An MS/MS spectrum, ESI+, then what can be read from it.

{"spectrum_id": "S1", "prec_mz": 180.0653, "charge_state": "1+", "mass_to_charge": [70.0654, 72.0447, 88.0394, 98.0601, 99.0441, 106.0651, 108.0444, 112.0757, 116.0705, 118.0499, 121.0647, 134.0600, 134.0811, 152.0707, 162.0761, 162.0911, 174.9849, 180.0652], "I": [178, 245, 405, 158, 182, 169, 999, 218, 493, 175, 153, 444, 190, 855, 203, 541, 521, 289], "annotation": ["", "C3H6NO+", "C3H6NO2+", "C5H8NO+", "C5H7O2+", "C7H8N+", "C6H6NO+", "", "", "", "C8H9O+", "C8H8NO+", "", "C8H10NO2+", "", "", "", "precursor"]}
Result: Ion formula C9H10NO3+; adduct and structure open. RT = 0.3 min

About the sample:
Sample origin: Homo sapiens
Mass spectrometer: Q Exactive
Study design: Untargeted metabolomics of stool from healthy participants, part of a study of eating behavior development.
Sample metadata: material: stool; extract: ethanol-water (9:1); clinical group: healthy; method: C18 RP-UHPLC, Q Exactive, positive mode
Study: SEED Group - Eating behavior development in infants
Keywords: Metabolomics
Accession: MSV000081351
